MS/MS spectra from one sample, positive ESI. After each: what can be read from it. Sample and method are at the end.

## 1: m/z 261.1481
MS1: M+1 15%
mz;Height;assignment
149.0228;999;C8H5O3+ loss of C8H16
121.0277;42;C7H5O2+ loss of C9H16O
71.0854;145;C5H11+ loss of C11H10O3
57.0700;167;C4H9+
Call: Ion formula C16H21O3+; adduct and structure open. Class: Benzene and substituted derivatives. Estimated probability 1.00. RT = 1804 s Energy setting: 30.

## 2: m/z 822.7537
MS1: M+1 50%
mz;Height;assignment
615.2022;135;
551.5020;599;C35H67O4+
549.4847;999;C35H65O4+
109.1012;240;C8H13+
97.1013;144;C7H13+
95.0855;353;C7H11+
92.0114;358;
85.1012;225;C6H13+
83.0854;228;C6H11+
81.0697;247;C6H9+
71.0854;294;C5H11+
69.0697;160;C5H9+
67.0543;175;C5H7+
57.0700;423;C4H9+
Call: Lipid: TG 48:1 (C51H96O6, [M+NH4]+). RT = 1804 s Energy setting: 30.

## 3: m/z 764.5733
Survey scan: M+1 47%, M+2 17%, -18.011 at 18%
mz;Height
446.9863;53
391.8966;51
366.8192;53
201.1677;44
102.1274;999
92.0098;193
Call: No annotation. RT = 1804 s Energy setting: 30.

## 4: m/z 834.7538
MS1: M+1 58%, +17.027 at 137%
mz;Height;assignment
563.5026;999;C36H67O4+
549.4854;795;C35H65O4+
505.3004;368;
425.2865;368;
271.7148;334;
244.2260;353;C14H30NO2+
165.0116;348;
125.8875;342;
109.1003;329;C8H13+
103.0142;361;
97.1008;440;C7H13+
95.0851;757;C7H11+
92.0086;437;
71.0852;341;C5H11+
Call: Ion formula C52H100NO6+; adduct and structure open. Class: Glycerolipids. Estimated probability 0.97. RT = 1804 s Energy setting: 30.

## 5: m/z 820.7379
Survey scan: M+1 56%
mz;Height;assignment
759.9659;211;
728.9225;203;
549.4875;999;C35H65O4+
547.4709;365;C35H63O4+
405.7034;173;
266.7841;184;
186.1483;156;C10H20NO2+
120.9290;180;
96.9663;152;
95.0850;223;C7H11+
92.0081;659;
81.0698;280;C6H9+
69.0700;176;C5H9+
67.0543;161;C5H7+
Call: triacylglycerol; TG 48:2; C51H94O6; [M+NH4]+. RT = 1806 s Energy setting: 30.

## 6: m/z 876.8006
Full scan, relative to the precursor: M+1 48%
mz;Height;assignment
603.5316;434;C39H71O4+
577.5169;999;C37H69O4+
405.8297;287;
244.7410;286;
206.7699;279;
102.1279;370;
97.1017;362;C7H13+
95.0856;615;C7H11+
92.0119;236;
88.1121;467;
83.0857;463;C6H11+
74.0963;454;
71.0857;297;C5H11+
67.0544;288;C5H7+
Call: Ion formula C55H106NO6+; adduct and structure open. Class: Glycerolipids. Estimated probability 1.00. RT = 1808 s Energy setting: 30.

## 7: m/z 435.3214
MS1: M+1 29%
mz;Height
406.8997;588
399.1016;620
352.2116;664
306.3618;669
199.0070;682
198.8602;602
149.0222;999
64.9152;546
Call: Unassigned. RT = 1809 s Energy setting: 30.

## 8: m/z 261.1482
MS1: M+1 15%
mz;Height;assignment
149.0228;999;C8H5O3+ loss of C8H16
121.0277;30;
92.0090;21;
71.0853;147;C5H11+ loss of C11H10O3
57.0699;152;C4H9+
Call: Ion formula C16H21O3+; adduct and structure open. Class: Benzene and substituted derivatives. Estimated probability 1.00. RT = 1810 s Energy setting: 30.

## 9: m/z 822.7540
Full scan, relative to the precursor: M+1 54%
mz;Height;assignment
580.6304;143;
551.5002;469;C35H67O4+
549.4861;999;C35H65O4+
137.1117;125;
97.1014;150;C7H13+
95.0855;228;C7H11+
92.0126;179;
92.0077;354;
85.1013;153;C6H13+
83.0858;170;C6H11+
81.0700;300;C6H9+
71.0854;224;C5H11+
67.0543;121;C5H7+
57.0702;222;C4H9+
Call: [M+NH4]+ of TG 48:1, C51H96O6 (rule-based lipid annotation). Only the total of carbons and double bonds is known. RT = 1811 s Energy setting: 30.

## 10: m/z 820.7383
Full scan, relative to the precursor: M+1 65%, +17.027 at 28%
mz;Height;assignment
549.4864;999;C35H65O4+
123.1151;282;
121.1009;334;C9H13+
109.1013;380;C8H13+
97.9204;253;
95.0852;452;C7H11+
83.0845;293;C6H11+
81.0697;575;C6H9+
71.0852;316;C5H11+
69.0697;304;C5H9+
67.0541;321;C5H7+
57.0702;258;C4H9+
Call: Tentative composition C51H98NO6+. RT = 1813 s Energy setting: 30.

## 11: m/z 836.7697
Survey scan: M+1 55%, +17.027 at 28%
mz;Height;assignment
611.9924;472;
563.4973;717;
286.9804;405;
188.8915;454;
143.8452;419;
120.9777;377;
109.1010;461;C8H13+
95.0851;900;C7H11+
92.0094;999;
83.0854;410;C6H11+
81.0695;662;C6H9+
73.9817;369;
71.0852;628;C5H11+
67.0543;403;C5H7+
Call: Tentative composition C52H102NO6+. RT = 1815 s Energy setting: 30.

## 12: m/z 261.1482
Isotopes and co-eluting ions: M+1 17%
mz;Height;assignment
149.0228;999;C8H5O3+ loss of C8H16
121.0278;39;
71.0853;164;C5H11+ loss of C11H10O3
57.0699;156;C4H9+
Call: Ion formula C16H21O3+; adduct and structure open. Class: Benzene and substituted derivatives. Estimated probability 1.00. RT = 1817 s Energy setting: 30.

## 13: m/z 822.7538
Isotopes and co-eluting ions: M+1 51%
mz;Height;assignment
551.4997;399;
549.4877;999;C35H65O4+
300.2240;78;
239.2360;92;C16H31O+
109.1008;103;C8H13+
97.1009;137;C7H13+
95.0855;220;C7H11+
92.0094;265;
85.1009;103;C6H13+
83.0853;182;C6H11+
81.0697;141;C6H9+
71.0852;213;C5H11+
67.0540;99;C5H7+
57.0700;238;C4H9+
Call: Lipid: TG 48:1 (C51H96O6, [M+NH4]+). RT = 1817 s Energy setting: 30.

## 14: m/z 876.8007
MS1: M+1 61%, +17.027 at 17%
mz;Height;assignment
603.5329;500;C39H71O4+
577.5173;877;C37H69O4+
354.9721;402;
282.1106;384;
132.0629;315;
123.1170;339;C9H15+
95.0851;633;C7H11+
92.0076;999;
65.0826;341;
Call: Level 3: TG 52:2 | C55H102O6 | [M+NH4]+. RT = 1818 s Energy setting: 30.

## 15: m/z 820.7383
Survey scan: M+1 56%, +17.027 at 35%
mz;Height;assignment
739.7745;277;
549.4847;999;C35H65O4+
547.4694;549;C35H63O4+
524.3952;227;
216.0431;187;
170.8027;206;
121.1008;300;C9H13+
83.0852;204;C6H11+
78.0025;177;
63.9154;164;
Call: triacylglycerol; TG 48:2; C51H94O6; [M+NH4]+. RT = 1819 s Energy setting: 30.

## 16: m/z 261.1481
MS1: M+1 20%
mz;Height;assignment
149.0228;999;C8H5O3+ loss of C8H16
121.0279;32;
71.0853;154;C5H11+ loss of C11H10O3
57.0699;153;C4H9+
Call: Ion formula C16H21O3+; adduct and structure open. Class: Benzene and substituted derivatives. Estimated probability 1.00. RT = 1823 s Energy setting: 30.

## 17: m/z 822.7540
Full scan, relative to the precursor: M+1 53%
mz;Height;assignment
551.5009;563;C35H67O4+
549.4855;999;C35H65O4+
135.1164;115;C10H15+
121.1009;133;C9H13+
109.1008;169;C8H13+
97.1009;135;C7H13+
95.0853;329;C7H11+
85.1010;179;C6H13+
83.0854;197;C6H11+
81.0697;348;C6H9+
71.0852;213;C5H11+
69.0697;166;C5H9+
67.0542;127;C5H7+
57.0700;162;C4H9+
Call: Lipid: TG 48:1 (C51H96O6, [M+NH4]+). Sum composition; the individual chains are not resolved. RT = 1824 s Energy setting: 30.

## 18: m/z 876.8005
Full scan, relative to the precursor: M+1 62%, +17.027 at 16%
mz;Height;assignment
577.5157;976;C37H69O4+
523.2430;453;
135.1164;409;C10H15+
121.1008;669;C9H13+
109.1009;595;C8H13+
97.1010;373;C7H13+
95.0852;999;C7H11+
92.0093;465;
85.1012;370;C6H13+
81.0697;809;C6H9+
77.0935;397;
74.0961;876;
71.0852;570;C5H11+
69.0697;519;C5H9+
Call: Ion formula C55H106NO6+; adduct and structure open. Class: Glycerolipids. Estimated probability 1.00. RT = 1826 s Energy setting: 30.

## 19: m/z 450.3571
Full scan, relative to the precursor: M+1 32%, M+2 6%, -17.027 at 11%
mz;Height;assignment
149.0231;82;C8H5O3+
60.0807;999;C3H10N+
Call: Ion formula C27H48NO4+; adduct and structure open. Estimated probability 0.97. RT = 1828 s Energy setting: 30.

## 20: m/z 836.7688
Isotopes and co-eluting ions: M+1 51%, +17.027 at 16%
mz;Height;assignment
727.4108;265;
563.4982;999;
554.7017;298;
551.5015;405;C35H67O4+
537.4835;464;
246.8791;257;
147.1581;242;
109.0999;222;C8H13+
95.0856;241;C7H11+
92.0114;285;
87.0823;208;
85.1008;231;C6H13+
81.0694;237;C6H9+
66.8971;214;
Call: triacylglycerol; TG 49:1; C52H98O6; [M+NH4]+. Only the total of carbons and double bonds is known. RT = 1829 s Energy setting: 30.

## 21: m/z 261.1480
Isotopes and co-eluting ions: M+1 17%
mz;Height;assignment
149.0228;999;C8H5O3+ loss of C8H16
121.0277;39;
71.0853;141;C5H11+ loss of C11H10O3
57.0699;168;C4H9+
Call: Ion formula C16H21O3+; adduct and structure open. Class: Benzene and substituted derivatives. Estimated probability 1.00. RT = 1829 s Energy setting: 30.

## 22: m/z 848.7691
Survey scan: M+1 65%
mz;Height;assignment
577.5203;838;
575.5020;743;C37H67O4+
549.4841;928;
135.1166;317;C10H15+
121.1008;370;C9H13+
109.1010;598;C8H13+
97.1011;564;C7H13+
95.0852;999;C7H11+
85.1011;380;C6H13+
83.0855;627;C6H11+
81.0696;836;C6H9+
71.0855;540;C5H11+
69.0698;769;C5H9+
67.0543;484;C5H7+
Call: Ion formula C53H102NO6+; adduct and structure open. Class: Glycerolipids. Estimated probability 1.00. RT = 1831 s Energy setting: 30.

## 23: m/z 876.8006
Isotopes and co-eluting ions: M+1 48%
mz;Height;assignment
735.4401;296;
603.5312;506;C39H71O4+
577.5167;999;C37H69O4+
111.1163;290;C8H15+
109.1008;431;C8H13+
102.1274;295;
97.1009;360;C7H13+
95.0854;916;C7H11+
93.0697;276;C7H9+
88.1117;516;
83.0854;408;C6H11+
81.0698;634;C6H9+
69.0697;299;C5H9+
67.0544;384;C5H7+
Call: Ion formula C55H106NO6+; adduct and structure open. Class: Glycerolipids. Estimated probability 1.00. RT = 1832 s Energy setting: 30.

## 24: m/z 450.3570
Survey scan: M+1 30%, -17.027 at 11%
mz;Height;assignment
149.0228;94;C8H5O3+
60.0807;999;C3H10N+
Call: Ion formula C27H48NO4+; adduct and structure open. Estimated probability 0.97. RT = 1834 s Energy setting: 30.

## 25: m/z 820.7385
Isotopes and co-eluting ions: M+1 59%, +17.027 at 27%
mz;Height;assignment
549.4888;863;
547.4701;503;C35H63O4+
135.1165;436;C10H15+
123.1163;321;C9H15+
121.1009;592;C9H13+
109.1008;415;C8H13+
97.1009;378;C7H13+
95.0855;978;C7H11+
83.0853;728;C6H11+
81.0695;999;C6H9+
71.0852;426;C5H11+
69.0697;548;C5H9+
67.0543;553;C5H7+
57.0700;415;C4H9+
Call: Level 3: TG 48:2 | C51H94O6 | [M+NH4]+. Sum composition; the individual chains are not resolved. RT = 1835 s Energy setting: 30.

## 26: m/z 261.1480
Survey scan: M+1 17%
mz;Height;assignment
149.0228;999;C8H5O3+ loss of C8H16
121.0282;37;
71.0852;133;C5H11+ loss of C11H10O3
57.0700;145;C4H9+
Call: Ion formula C16H21O3+; adduct and structure open. Class: Benzene and substituted derivatives. Estimated probability 1.00. RT = 1836 s Energy setting: 30.

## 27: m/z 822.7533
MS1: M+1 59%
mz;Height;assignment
708.1544;207;
551.5005;385;C35H67O4+
549.4867;999;C35H65O4+
239.2362;211;C16H31O+
95.0852;274;C7H11+
92.0127;349;
92.0069;411;
81.0700;171;C6H9+
71.0852;227;C5H11+
69.0699;252;C5H9+
62.9284;145;
57.0700;473;C4H9+
Call: Ion formula C51H100NO6+; adduct and structure open. Class: Glycerolipids. Estimated probability 1.00. RT = 1837 s Energy setting: 30.

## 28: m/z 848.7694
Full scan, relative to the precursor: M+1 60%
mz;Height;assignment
723.7148;410;
577.5176;437;C37H69O4+
575.4980;855;
549.4855;889;C35H65O4+
542.4398;407;C31H60NO6+
135.1165;736;C10H15+
97.1012;494;C7H13+
95.0855;813;C7H11+
85.1009;656;C6H13+
83.0851;825;C6H11+
81.0695;999;C6H9+
71.0854;643;C5H11+
69.0699;745;C5H9+
67.0543;505;C5H7+
Call: Ion formula C53H102NO6+; adduct and structure open. Class: Glycerolipids. Estimated probability 1.00. RT = 1838 s Energy setting: 30.

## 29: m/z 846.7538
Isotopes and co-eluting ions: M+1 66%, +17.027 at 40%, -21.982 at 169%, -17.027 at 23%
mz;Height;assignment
575.5021;999;C37H67O4+
547.4697;531;C35H63O4+
272.0535;263;
237.2224;237;
221.1085;203;
207.9818;224;
126.9389;199;
109.1013;254;C8H13+
103.0980;232;
92.0098;861;
69.0698;237;C5H9+
63.0523;153;
62.9462;193;
Call: Ion formula C53H100NO6+; adduct and structure open. Class: Glycerolipids. Estimated probability 1.00. RT = 1838 s Energy setting: 30.

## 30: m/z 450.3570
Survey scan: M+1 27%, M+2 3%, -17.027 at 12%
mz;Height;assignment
167.0333;22;
149.0230;95;C8H5O3+
60.0807;999;C3H10N+
Call: Ion formula C27H48NO4+; adduct and structure open. Estimated probability 0.97. RT = 1840 s Energy setting: 30.

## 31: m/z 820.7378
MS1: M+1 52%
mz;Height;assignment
673.8377;124;
549.4839;999;
547.4688;440;C35H63O4+
539.2500;98;
237.2220;160;
217.0011;89;
123.1169;156;C9H15+
121.1004;148;C9H13+
95.0855;129;C7H11+
92.0119;282;
83.0853;127;C6H11+
81.0698;93;C6H9+
71.0853;120;C5H11+
69.0700;119;C5H9+
Call: [M+NH4]+ of TG 48:2, C51H94O6 (rule-based lipid annotation). Only the total of carbons and double bonds is known. RT = 1841 s Energy setting: 30.

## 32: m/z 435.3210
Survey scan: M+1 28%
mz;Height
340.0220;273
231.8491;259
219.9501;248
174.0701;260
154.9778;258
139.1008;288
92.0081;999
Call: No confident match or formula. RT = 1842 s Energy setting: 30.

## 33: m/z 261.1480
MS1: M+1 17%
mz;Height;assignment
149.0228;999;C8H5O3+ loss of C8H16
121.0279;32;
71.0853;157;C5H11+ loss of C11H10O3
57.0699;163;C4H9+
Call: Ion formula C16H21O3+; adduct and structure open. Class: Benzene and substituted derivatives. Estimated probability 1.00. RT = 1843 s Energy setting: 30.

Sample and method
Species: Mus musculus
MS platform: Thermo Q Exactive Orbitrap
Time: 96 h
Genotype: wild type
Dose: 100 uM
Strain: 3T3-L1
Treatment: even-chain fatty acid mix (FA 16:0, FA 16:1(9Z))
Material: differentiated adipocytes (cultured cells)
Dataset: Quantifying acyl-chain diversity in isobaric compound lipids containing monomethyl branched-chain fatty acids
